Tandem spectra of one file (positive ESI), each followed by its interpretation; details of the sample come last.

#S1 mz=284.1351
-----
81.031 | 8
85.029 | 93 C4H5O2+
87.045 | 20 C4H7O2+
91.039 | 23 C3H7O3+
97.029 | 19 C5H5O2+
104.041 | 6
105.058 | 8
127.039 | 24 C6H7O3+
135.029 | 13 C4H7O5+
145.048 | 88
152.056 | 100 C4H10NO5+
152.948 | 8
163.062 | 62 C6H11O5+
164.067 | 13
167.959 | 8
172.094 | 6
180.059 | 6
180.090 | 23
183.866 | 6
187.038 | 9
199.074 | 6
203.016 | 7
204.088 | 6 C8H14NO5+ (C2H8O3 lost)
226.995 | 6
231.088 | 13 C10H15O6+ (2 H2O + NH3 lost)
239.162 | 8
244.966 | 6
245.047 | 7
248.941 | 6
249.071 | 9
259.959 | 6
260.096 | 6
260.992 | 6
265.041 | 6
267.109 | 25 C10H19O8+ (NH3 lost)
273.073 | 7
-----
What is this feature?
Ion formula C10H22NO8+; adduct and structure open. Confidence 0.99. Observed at 34 s.

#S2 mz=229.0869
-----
127.038 | 1 C6H7O3+
131.045 | 1
147.044 | 3 C9H7O2+ (C5H6O lost)
155.083 | 1
158.077 | 1
159.044 | 3 C10H7O2+ (C4H6O lost)
163.043 | 1
169.065 | 1 C12H9O+ (C2H4O2 lost)
171.046 | 1
172.052 | 1
173.059 | 1 C11H9O2+ (C3H4O lost)
175.039 | 11 C10H7O3+ (C4H6 lost)
176.046 | 1
184.090 | 1
185.060 | 2 C12H9O2+ (C2H4O lost)
185.096 | 1 C13H13O+ (CO2 lost)
186.050 | 1
187.000 | 1
187.041 | 6
187.076 | 1 C12H11O2+ (C2H2O lost)
189.052 | 1
201.055 | 2 C12H9O3+ (C2H4 lost)
201.093 | 1
202.054 | 1
211.069 | 1
213.058 | 3
214.063 | 5
216.033 | 1
225.037 | 1
227.070 | 1
229.087 | 100 precursor
-----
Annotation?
Likely formula C14H12O3 ([M+H]+, ion C14H13O3+). Confidence 0.95. Observed at 54 s.
Ranked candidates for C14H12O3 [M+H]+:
- Seselin, CC1(C)C=Cc2c(ccc3ccc(=O)oc23)O1, p=0.19
- Xanthyletin, CC1(C)C=Cc2cc3ccc(=O)oc3cc2O1, p=0.11
- other, p=0.70

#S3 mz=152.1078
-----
121.064 | 100 C8H9O+ (CH5N lost)
128.014 | 5
133.086 | 9
134.946 | 16
135.033 | 7
152.108 | 70 precursor
-----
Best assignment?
Ion formula C9H14NO+; adduct and structure open. Confidence 1.00. Observed at 34 s.

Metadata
Organism or sample type: Citrus sinensis
MS platform: maXis 4G
Preparation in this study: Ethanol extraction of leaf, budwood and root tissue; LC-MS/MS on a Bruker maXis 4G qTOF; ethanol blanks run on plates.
Sample: material: Budwood; disease rating: 3.5; genotype: rootstock Swingle; strain: Hamlin scion; setting: orchard grove; extract: ethanol
Title: UCR citrus survivor study orchard samples 2016 2017
Keywords: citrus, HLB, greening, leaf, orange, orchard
